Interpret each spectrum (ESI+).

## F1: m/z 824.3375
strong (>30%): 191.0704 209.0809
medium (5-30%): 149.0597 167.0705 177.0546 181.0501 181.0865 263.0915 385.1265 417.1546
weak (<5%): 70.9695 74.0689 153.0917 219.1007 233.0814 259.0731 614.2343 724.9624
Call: Likely formula C39H50O18 ([M+NH4]+, ion C39H54NO18+). Likely class: Lignan glycosides. (p = 0.98). Retention time: 4.8 min.
Possible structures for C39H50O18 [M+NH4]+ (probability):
- COc1cc(C2OCC3C(c4cc(OC)c(OC(CO)C(O)c5cc(OC)c(OC6OC(CO)C(O)C(O)C6O)c(OC)c5)c(OC)c4)OCC23)cc(OC)c1O (9%)
- COc1cc(C(O)C(CO)Oc2c(OC)cc(C3OCC4C(c5cc(OC)c(OC6OC(CO)C(O)C(O)C6O)c(OC)c5)OCC34)cc2OC)cc(OC)c1O (7%)
- not listed (84%)
Fragment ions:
- m/z 417.1546 C22H25O8+
- m/z 263.0915 C14H15O5+
- m/z 233.0814 C13H13O4+
- m/z 209.0809 C11H13O4+
- m/z 191.0704 C11H11O3+
- m/z 181.0865 C10H13O3+
- m/z 181.0501 C9H9O4+
- m/z 177.0546 C10H9O3+
- m/z 167.0705 C9H11O3+
- m/z 149.0597 C9H9O2+

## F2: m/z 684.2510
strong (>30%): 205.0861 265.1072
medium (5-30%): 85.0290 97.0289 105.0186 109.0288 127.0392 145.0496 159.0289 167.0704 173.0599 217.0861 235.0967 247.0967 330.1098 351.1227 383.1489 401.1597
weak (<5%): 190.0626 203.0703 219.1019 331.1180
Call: Likely formula C31H38O16 ([M+NH4]+, ion C31H42NO16+). Likely class: Lignan glycosides. (p = 0.99). Retention time: 4.9 min.
Possible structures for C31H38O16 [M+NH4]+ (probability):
- COc1cc(C2OCC3C(c4cc(OC)c(OC5OC(COC(=O)CC(=O)O)C(O)C(O)C5O)c(OC)c4)OCC23)cc(OC)c1O (in silico) (22%)
- not listed (78%)
Fragment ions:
- m/z 401.1597 C22H25O7+
- m/z 383.1489 C22H23O6+
- m/z 351.1227 C21H19O5+
- m/z 331.1180 C18H19O6+
- m/z 330.1098 C18H18O6+•
- m/z 265.1072 C14H17O5+
- m/z 247.0967 C14H15O4+
- m/z 235.0967 C13H15O4+
- m/z 219.1019 C13H15O3+
- m/z 217.0861 C13H13O3+
- m/z 205.0861 C12H13O3+
- m/z 173.0599 C11H9O2+
- m/z 167.0704 C9H11O3+
- m/z 159.0289 C6H7O5+
- m/z 145.0496 C6H9O4+
- m/z 127.0392 C6H7O3+
- m/z 109.0288 C6H5O2+
- m/z 105.0186 C3H5O4+
- m/z 97.0289 C5H5O2+
- m/z 85.0290 C4H5O2+

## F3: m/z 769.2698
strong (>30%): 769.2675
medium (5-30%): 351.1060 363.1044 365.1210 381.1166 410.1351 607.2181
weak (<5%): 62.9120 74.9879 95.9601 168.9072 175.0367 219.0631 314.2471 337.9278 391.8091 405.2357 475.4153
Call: Likely formula C37H46O16 ([M+Na]+, ion C37H46NaO16+). (p = 0.96). Retention time: 5.0 min.
Possible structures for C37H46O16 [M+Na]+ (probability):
- COc1cc(C2OCC3C(c4cc(OC)c(OC(CO)C(O)c5ccc(OC6OC(CO)C(O)C(O)C6O)c(OC)c5)c(OC)c4)OCC23)ccc1O (in silico) (14%)
- COc1cc(C2OC(c3cc(OC)c(OC(CO)C(O)c4ccc(OC5OC(CO)C(O)C(O)C5O)c(OC)c4)c(OC)c3)C3COCC23)ccc1O (4%)
- not listed (82%)
Fragment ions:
- m/z 769.2675 C37H46NaO16+ (precursor)
- m/z 381.1166 C16H22NaO9+
- m/z 365.1210 C16H22NaO8+
- m/z 363.1044 C16H20NaO8+
- m/z 351.1060 C15H20NaO8+
- m/z 219.0631 C10H12NaO4+
- m/z 175.0367 C8H8NaO3+

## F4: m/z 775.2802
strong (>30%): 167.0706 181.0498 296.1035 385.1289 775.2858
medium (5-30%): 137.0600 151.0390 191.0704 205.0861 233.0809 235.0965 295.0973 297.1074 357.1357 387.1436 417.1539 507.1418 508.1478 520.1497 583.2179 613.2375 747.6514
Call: Ion formula C38H47O17+; adduct and structure open. Likely class: Lignan glycosides. (p = 0.97). Retention time: 5.1 min.
Fragment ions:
- m/z 775.2858 C38H47O17+ (precursor)
- m/z 583.2179 C31H35O11+ loss of C7H12O6
- m/z 417.1539 C22H25O8+
- m/z 387.1436 C21H23O7+
- m/z 385.1289 C21H21O7+
- m/z 357.1357 C20H21O6+
- m/z 296.1035 C18H16O4+•
- m/z 295.0973 C18H15O4+
- m/z 235.0965 C13H15O4+
- m/z 233.0809 C13H13O4+
- m/z 205.0861 C12H13O3+
- m/z 191.0704 C11H11O3+
- m/z 181.0498 C9H9O4+
- m/z 167.0706 C9H11O3+
- m/z 151.0390 C8H7O3+
- m/z 137.0600 C8H9O2+

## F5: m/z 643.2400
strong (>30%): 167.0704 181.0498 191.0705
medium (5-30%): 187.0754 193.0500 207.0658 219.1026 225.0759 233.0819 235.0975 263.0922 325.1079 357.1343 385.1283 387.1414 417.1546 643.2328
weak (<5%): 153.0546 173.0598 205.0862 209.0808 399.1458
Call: Neutral formula C33H38O13 ([M+H]+); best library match HDPP-syringaresinol, SMILES COc1cc(C(=O)C(CO)Oc2c(OC)cc(C3OCC4C(c5cc(OC)c(O)c(OC)c5)OCC34)cc2OC)cc(OC)c1O. Retention time: 5.3 min.
Fragment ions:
- m/z 643.2328 C33H39O13+ (precursor)
- m/z 417.1546 C22H25O8+
- m/z 399.1458 C22H23O7+
- m/z 385.1283 C21H21O7+
- m/z 357.1343 C20H21O6+
- m/z 325.1079 C19H17O5+
- m/z 263.0922 C14H15O5+
- m/z 235.0975 C13H15O4+
- m/z 233.0819 C13H13O4+
- m/z 225.0759 C11H13O5+ (piece *C(CO)C(=O)c1cc(OC)c(O)c(OC)c1)
- m/z 219.1026 C13H15O3+
- m/z 209.0808 C11H13O4+
- m/z 207.0658 C11H11O4+
- m/z 205.0862 C12H13O3+
- m/z 193.0500 C10H9O4+
- m/z 191.0705 C11H11O3+
- m/z 187.0754 C12H11O2+
- m/z 181.0498 C9H9O4+ (piece *C(=O)c1cc(OC)c(O)c(OC)c1)
- m/z 173.0598 C11H9O2+
- m/z 167.0704 C9H11O3+
- m/z 153.0546 C8H9O3+ (piece *c1cc(OC)c(O)c(OC)c1)

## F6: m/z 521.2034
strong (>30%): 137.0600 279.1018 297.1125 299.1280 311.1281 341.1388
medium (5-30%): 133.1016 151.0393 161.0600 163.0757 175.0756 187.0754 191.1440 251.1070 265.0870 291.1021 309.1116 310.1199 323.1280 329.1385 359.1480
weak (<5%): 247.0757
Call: Ion formula C26H33O11+; adduct and structure open. (p = 1.00). Retention time: 5.3 min.
Possible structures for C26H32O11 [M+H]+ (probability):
- Dehydrodiconiferyl alcohol 4-O-beta-D-glucopyranoside, COc1cc(C2Oc3c(OC)cc(C=CCO)cc3C2CO)ccc1OC1OC(CO)C(O)C(O)C1O (11%)
- not listed (89%)
Fragment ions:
- m/z 359.1480 C20H23O6+ loss of C6H10O5
- m/z 341.1388 C20H21O5+ loss of C6H12O6
- m/z 329.1385 C19H21O5+ loss of C7H12O6
- m/z 323.1280 C20H19O4+ loss of C6H14O7
- m/z 311.1281 C19H19O4+
- m/z 310.1199 C19H18O4+•
- m/z 309.1116 C19H17O4+
- m/z 299.1280 C18H19O4+
- m/z 297.1125 C18H17O4+
- m/z 279.1018 C18H15O3+
- m/z 265.0870 C17H13O3+
- m/z 251.1070 C17H15O2+
- m/z 247.0757 C17H11O2+
- m/z 191.1440 C13H19O+
- m/z 187.0754 C12H11O2+
- m/z 175.0756 C11H11O2+
- m/z 163.0757 C10H11O2+
- m/z 161.0600 C10H9O2+
- m/z 151.0393 C8H7O3+
- m/z 137.0600 C8H9O2+
- m/z 133.1016 C10H13+

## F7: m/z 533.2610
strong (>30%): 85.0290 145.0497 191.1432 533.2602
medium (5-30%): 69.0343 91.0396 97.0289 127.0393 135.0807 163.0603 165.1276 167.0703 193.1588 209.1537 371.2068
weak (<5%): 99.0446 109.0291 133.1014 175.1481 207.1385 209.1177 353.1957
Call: Ion formula C25H41O12+; adduct and structure open. (p = 0.98). Retention time: 5.3 min.
Fragment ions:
- m/z 533.2602 C25H41O12+ (precursor)
- m/z 371.2068 C19H31O7+ loss of C6H10O5
- m/z 209.1537 C13H21O2+
- m/z 207.1385 C13H19O2+
- m/z 193.1588 C13H21O+
- m/z 191.1432 C13H19O+
- m/z 175.1481 C13H19+
- m/z 167.0703 C9H11O3+
- m/z 165.1276 C11H17O+
- m/z 163.0603 C6H11O5+
- m/z 145.0497 C6H9O4+
- m/z 135.0807 C9H11O+
- m/z 133.1014 C10H13+
- m/z 127.0393 C6H7O3+
- m/z 99.0446 C5H7O2+
- m/z 97.0289 C5H5O2+
- m/z 91.0396 C3H7O3+
- m/z 85.0290 C4H5O2+
- m/z 69.0343 C4H5O+

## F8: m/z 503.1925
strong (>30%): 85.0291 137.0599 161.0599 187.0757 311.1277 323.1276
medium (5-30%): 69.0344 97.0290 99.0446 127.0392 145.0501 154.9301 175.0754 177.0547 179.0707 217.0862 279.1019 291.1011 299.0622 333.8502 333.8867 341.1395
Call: Ion formula C26H31O10+; adduct and structure open. (p = 1.00). Retention time: 6.0 min.
Fragment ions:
- m/z 341.1395 C20H21O5+ loss of C6H10O5
- m/z 323.1276 C20H19O4+ loss of C6H12O6
- m/z 311.1277 C19H19O4+ loss of C7H12O6
- m/z 291.1011 C19H15O3+
- m/z 279.1019 C18H15O3+
- m/z 217.0862 C13H13O3+
- m/z 187.0757 C12H11O2+
- m/z 179.0707 C10H11O3+
- m/z 177.0547 C10H9O3+
- m/z 175.0754 C11H11O2+
- m/z 161.0599 C10H9O2+
- m/z 145.0501 C6H9O4+
- m/z 137.0599 C8H9O2+
- m/z 127.0392 C6H7O3+
- m/z 99.0446 C5H7O2+
- m/z 97.0290 C5H5O2+
- m/z 85.0291 C4H5O2+
- m/z 69.0344 C4H5O+

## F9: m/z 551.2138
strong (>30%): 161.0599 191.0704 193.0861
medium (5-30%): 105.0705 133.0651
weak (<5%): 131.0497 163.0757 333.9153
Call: Ion formula C27H35O12+; adduct and structure open. (p = 1.00). Retention time: 6.3 min.
Fragment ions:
- m/z 193.0861 C11H13O3+
- m/z 191.0704 C11H11O3+
- m/z 161.0599 C10H9O2+
- m/z 133.0651 C9H9O+
- m/z 105.0705 C8H9+

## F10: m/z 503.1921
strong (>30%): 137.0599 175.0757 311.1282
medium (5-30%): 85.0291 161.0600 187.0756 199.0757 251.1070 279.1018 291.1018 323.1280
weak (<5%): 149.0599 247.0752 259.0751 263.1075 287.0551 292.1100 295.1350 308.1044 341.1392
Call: Ion formula C26H31O10+; adduct and structure open. (p = 1.00). Retention time: 6.6 min.
Fragment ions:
- m/z 323.1280 C20H19O4+ loss of C6H12O6
- m/z 311.1282 C19H19O4+ loss of C7H12O6
- m/z 291.1018 C19H15O3+
- m/z 279.1018 C18H15O3+
- m/z 251.1070 C17H15O2+
- m/z 199.0757 C13H11O2+
- m/z 187.0756 C12H11O2+
- m/z 175.0757 C11H11O2+
- m/z 161.0600 C10H9O2+
- m/z 137.0599 C8H9O2+
- m/z 85.0291 C4H5O2+

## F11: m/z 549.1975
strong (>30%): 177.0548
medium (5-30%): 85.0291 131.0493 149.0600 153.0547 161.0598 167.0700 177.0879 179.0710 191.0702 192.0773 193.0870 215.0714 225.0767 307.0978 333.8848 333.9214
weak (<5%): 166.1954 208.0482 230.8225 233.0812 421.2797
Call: Ion formula C27H33O12+; adduct and structure open. (p = 1.00). Retention time: 6.6 min.
Fragment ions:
- m/z 307.0978 C19H15O4+
- m/z 233.0812 C13H13O4+
- m/z 225.0767 C11H13O5+
- m/z 215.0714 C13H11O3+
- m/z 193.0870 C11H13O3+
- m/z 191.0702 C11H11O3+
- m/z 179.0710 C10H11O3+
- m/z 177.0548 C10H9O3+
- m/z 167.0700 C9H11O3+
- m/z 161.0598 C10H9O2+
- m/z 153.0547 C8H9O3+
- m/z 149.0600 C9H9O2+
- m/z 131.0493 C9H7O+
- m/z 85.0291 C4H5O2+

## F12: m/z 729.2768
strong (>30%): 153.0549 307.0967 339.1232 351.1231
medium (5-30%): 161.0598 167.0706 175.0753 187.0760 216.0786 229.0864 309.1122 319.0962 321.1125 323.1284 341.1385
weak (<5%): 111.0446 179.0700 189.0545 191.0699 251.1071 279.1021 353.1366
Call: Ion formula C37H45O15+; adduct and structure open. (p = 0.92). Retention time: 6.6 min.
Fragment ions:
- m/z 351.1231 C21H19O5+
- m/z 341.1385 C20H21O5+
- m/z 339.1232 C20H19O5+
- m/z 323.1284 C20H19O4+
- m/z 321.1125 C20H17O4+
- m/z 319.0962 C20H15O4+
- m/z 309.1122 C19H17O4+
- m/z 307.0967 C19H15O4+
- m/z 279.1021 C18H15O3+
- m/z 229.0864 C14H13O3+
- m/z 191.0699 C11H11O3+
- m/z 187.0760 C12H11O2+
- m/z 175.0753 C11H11O2+
- m/z 167.0706 C9H11O3+
- m/z 161.0598 C10H9O2+
- m/z 153.0549 C8H9O3+

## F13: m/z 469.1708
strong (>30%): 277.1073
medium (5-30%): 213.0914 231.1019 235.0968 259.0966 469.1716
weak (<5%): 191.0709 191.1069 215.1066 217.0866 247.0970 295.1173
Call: Tentative composition C22H29O11+. (p = 0.64). Retention time: 7.1 min.
Fragment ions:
- m/z 469.1716 C22H29O11+ (precursor)
- m/z 277.1073 C15H17O5+ loss of C7H12O6
- m/z 259.0966 C15H15O4+
- m/z 235.0968 C13H15O4+
- m/z 231.1019 C14H15O3+
- m/z 217.0866 C13H13O3+
- m/z 213.0914 C14H13O2+
- m/z 191.0709 C11H11O3+

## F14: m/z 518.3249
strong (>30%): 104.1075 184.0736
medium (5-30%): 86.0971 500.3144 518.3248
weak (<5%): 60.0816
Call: Fragments are those of a lysophosphatidylcholine. Mass fits LPC 18:3, C26H48NO7P, as [M+H]+. Retention time: 7.6 min.
Fragment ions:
- m/z 518.3248 C26H49NO7P+ (precursor)
- m/z 500.3144 C26H47NO6P+ loss of H2O
- m/z 184.0736 C5H15NO4P+
- m/z 104.1075 C5H14NO+
- m/z 86.0971 C5H12N+

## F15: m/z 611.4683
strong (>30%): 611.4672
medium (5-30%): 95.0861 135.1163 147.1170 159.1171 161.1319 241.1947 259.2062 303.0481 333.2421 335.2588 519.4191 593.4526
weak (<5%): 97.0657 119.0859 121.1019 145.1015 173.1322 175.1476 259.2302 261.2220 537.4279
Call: Ion formula C39H63O5+; adduct and structure open. (p = 0.99). Retention time: 7.7 min.
Fragment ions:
- m/z 611.4672 C39H63O5+ (precursor)
- m/z 519.4191 C36H55O2+ loss of C3H8O3
- m/z 335.2588 C21H35O3+
- m/z 333.2421 C21H33O3+
- m/z 261.2220 C18H29O+
- m/z 259.2062 C18H27O+
- m/z 241.1947 C18H25+
- m/z 175.1476 C13H19+
- m/z 173.1322 C13H17+
- m/z 161.1319 C12H17+
- m/z 159.1171 C12H15+
- m/z 147.1170 C11H15+
- m/z 145.1015 C11H13+
- m/z 135.1163 C10H15+
- m/z 121.1019 C9H13+
- m/z 119.0859 C9H11+
- m/z 97.0657 C6H9O+
- m/z 95.0861 C7H11+

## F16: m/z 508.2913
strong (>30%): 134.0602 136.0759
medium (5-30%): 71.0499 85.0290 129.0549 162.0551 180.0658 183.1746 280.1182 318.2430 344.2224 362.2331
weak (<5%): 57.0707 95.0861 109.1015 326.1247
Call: Likely formula C27H41NO8 ([M+H]+, ion C27H42NO8+). (p = 0.93). Retention time: 7.7 min.
Possible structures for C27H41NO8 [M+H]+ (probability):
- CCCCCCCCCCCC(=O)NC(=Cc1ccc(OC2OC(C)C(O)C(O)C2O)cc1)C(=O)O (in silico) (19%)
- not listed (81%)
Fragment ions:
- m/z 362.2331 C21H32NO4+ loss of C6H10O4
- m/z 344.2224 C21H30NO3+ loss of C6H12O5
- m/z 318.2430 C20H32NO2+ loss of C7H10O6
- m/z 280.1182 C14H18NO5+
- m/z 183.1746 C12H23O+
- m/z 180.0658 C9H10NO3+
- m/z 162.0551 C9H8NO2+
- m/z 136.0759 C8H10NO+
- m/z 134.0602 C8H8NO+
- m/z 129.0549 C6H9O3+
- m/z 85.0290 C4H5O2+
- m/z 71.0499 C4H7O+

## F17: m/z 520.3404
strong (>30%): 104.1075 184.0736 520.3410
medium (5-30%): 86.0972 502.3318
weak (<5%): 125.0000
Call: [M+H]+ of LPC 18:2, C26H50NO7P (rule-based lipid annotation). Retention time: 7.9 min.
Fragment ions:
- m/z 520.3410 C26H51NO7P+ (precursor)
- m/z 502.3318 C26H49NO6P+ loss of H2O
- m/z 184.0736 C5H15NO4P+
- m/z 104.1075 C5H14NO+
- m/z 86.0972 C5H12N+

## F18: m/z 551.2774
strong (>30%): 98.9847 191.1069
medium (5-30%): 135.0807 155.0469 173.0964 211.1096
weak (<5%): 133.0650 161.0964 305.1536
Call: Likely formula C29H43O8P ([M+H]+, ion C29H44O8P+). (p = 0.91). Retention time: 8.1 min.
Possible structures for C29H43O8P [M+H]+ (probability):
- CCCCOP(=O)(OCCCC)OCC(O)COc1ccc(C(C)(C)c2ccc(OCC3CO3)cc2)cc1 (in silico) (20%)
- not listed (80%)
Fragment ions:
- m/z 211.1096 C8H20O4P+
- m/z 191.1069 C12H15O2+
- m/z 173.0964 C12H13O+
- m/z 155.0469 C4H12O4P+
- m/z 135.0807 C9H11O+
- m/z 98.9847 H4O4P+

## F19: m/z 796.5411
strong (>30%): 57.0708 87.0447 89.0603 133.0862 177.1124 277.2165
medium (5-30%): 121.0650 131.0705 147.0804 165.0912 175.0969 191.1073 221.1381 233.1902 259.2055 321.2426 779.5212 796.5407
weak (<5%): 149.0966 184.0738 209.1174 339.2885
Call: Likely formula C40H74O14 ([M+NH4]+, ion C40H78NO14+). Likely class: Benzene and substituted derivatives. (p = 0.98). Retention time: 8.1 min.
Possible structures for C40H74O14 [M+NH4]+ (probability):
- Triton X-100.13, CC(C)(C)CC(C)(C)c1ccc(OCCOCCOCCOCCOCCOCCOCCOCCOCCOCCOCCOCCOCCO)cc1 (48%)
- CCCCCCCCc1ccc(OCCOCCOCCOCCOCCOCCOCCOCCOCCOCCOCCOCCOCCO)cc1 (15%)
- not listed (37%)
Fragment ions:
- m/z 796.5407 C40H78NO14+ (precursor)
- m/z 339.2885 C21H39O3+
- m/z 321.2426 C20H33O3+
- m/z 277.2165 C18H29O2+
- m/z 259.2055 C18H27O+
- m/z 233.1902 C16H25O+
- m/z 221.1381 C10H21O5+
- m/z 209.1174 C12H17O3+
- m/z 191.1073 C12H15O2+
- m/z 177.1124 C8H17O4+
- m/z 175.0969 C8H15O4+
- m/z 165.0912 C10H13O2+
- m/z 149.0966 C10H13O+
- m/z 147.0804 C10H11O+
- m/z 133.0862 C6H13O3+
- m/z 131.0705 C6H11O3+
- m/z 121.0650 C8H9O+
- m/z 89.0603 C4H9O2+
- m/z 87.0447 C4H7O2+
- m/z 57.0708 C4H9+

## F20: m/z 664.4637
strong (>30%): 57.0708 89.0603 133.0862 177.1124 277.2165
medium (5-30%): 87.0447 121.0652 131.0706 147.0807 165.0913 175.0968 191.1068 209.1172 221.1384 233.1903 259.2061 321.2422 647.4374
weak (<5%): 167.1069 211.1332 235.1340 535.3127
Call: Level 3: related to the [M+NH4]+ ion of Nonoxynol-9, CCCCCCCCCc1ccc(OCCOCCOCCOCCOCCOCCOCCOCCOCCO)cc1, with +CH2O (+30.0106 Da). So [M+NH4]+ of C34H62O11. Treat the relationship as a lead only. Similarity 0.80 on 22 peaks. Retention time: 8.1 min.
Fragment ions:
- m/z 647.4374 C34H63O11+ loss of NH3
- m/z 321.2422 C20H33O3+
- m/z 277.2165 C18H29O2+
- m/z 221.1384 C10H21O5+
- m/z 211.1332 C12H19O3+
- m/z 209.1172 C12H17O3+
- m/z 191.1068 C12H15O2+
- m/z 177.1124 C8H17O4+
- m/z 175.0968 C8H15O4+
- m/z 165.0913 C10H13O2+
- m/z 147.0807 C10H11O+
- m/z 133.0862 C6H13O3+
- m/z 131.0706 C6H11O3+
- m/z 121.0652 C8H9O+
- m/z 89.0603 C4H9O2+
- m/z 87.0447 C4H7O2+
- m/z 57.0708 C4H9+

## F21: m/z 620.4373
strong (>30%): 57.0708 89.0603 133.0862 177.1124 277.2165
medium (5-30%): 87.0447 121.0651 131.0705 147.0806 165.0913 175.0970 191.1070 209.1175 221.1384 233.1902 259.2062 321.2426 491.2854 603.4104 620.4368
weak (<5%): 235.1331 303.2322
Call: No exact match. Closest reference: Nonoxynol-9, CCCCCCCCCc1ccc(OCCOCCOCCOCCOCCOCCOCCOCCOCCO)cc1 ([M+NH4]+ 634.4525), shifted by -14.0157 (-CH2). So [M+NH4]+ of C32H58O10. Reads as one CH2 fewer (demethylated form or lower homolog). The scaffold is a hypothesis. Retention time: 8.2 min.
Fragment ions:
- m/z 620.4368 C32H62NO10+ (precursor)
- m/z 603.4104 C32H59O10+ loss of NH3
- m/z 491.2854 C24H43O10+ loss of C8H19N
- m/z 321.2426 C20H33O3+
- m/z 277.2165 C18H29O2+
- m/z 259.2062 C18H27O+
- m/z 233.1902 C16H25O+
- m/z 221.1384 C10H21O5+
- m/z 209.1175 C12H17O3+
- m/z 191.1070 C12H15O2+
- m/z 177.1124 C8H17O4+
- m/z 175.0970 C8H15O4+
- m/z 165.0913 C10H13O2+
- m/z 147.0806 C10H11O+
- m/z 133.0862 C6H13O3+
- m/z 131.0705 C6H11O3+
- m/z 121.0651 C8H9O+
- m/z 89.0603 C4H9O2+
- m/z 87.0447 C4H7O2+
- m/z 57.0708 C4H9+

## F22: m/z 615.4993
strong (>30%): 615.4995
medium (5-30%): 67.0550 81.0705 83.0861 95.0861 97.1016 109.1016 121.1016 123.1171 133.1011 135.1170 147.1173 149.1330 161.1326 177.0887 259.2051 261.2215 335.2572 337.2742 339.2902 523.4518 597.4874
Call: Likely formula C39H66O5 ([M+H]+, ion C39H67O5+). Likely class: Glycerolipids. (p = 0.95). Retention time: 8.2 min.
Fragment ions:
- m/z 615.4995 C39H67O5+ (precursor)
- m/z 597.4874 C39H65O4+ loss of H2O
- m/z 523.4518 C36H59O2+ loss of C3H8O3
- m/z 339.2902 C21H39O3+
- m/z 337.2742 C21H37O3+
- m/z 335.2572 C21H35O3+
- m/z 261.2215 C18H29O+
- m/z 259.2051 C18H27O+
- m/z 161.1326 C12H17+
- m/z 149.1330 C11H17+
- m/z 147.1173 C11H15+
- m/z 135.1170 C10H15+
- m/z 133.1011 C10H13+
- m/z 123.1171 C9H15+
- m/z 121.1016 C9H13+
- m/z 109.1016 C8H13+
- m/z 97.1016 C7H13+
- m/z 95.0861 C7H11+
- m/z 83.0861 C6H11+
- m/z 81.0705 C6H9+
- m/z 67.0550 C5H7+

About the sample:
Organism: Berberis aquifolium
Acquired on: Orbitrap Fusion
Setting: botanical garden, adult live plants
Material: leaf
Project: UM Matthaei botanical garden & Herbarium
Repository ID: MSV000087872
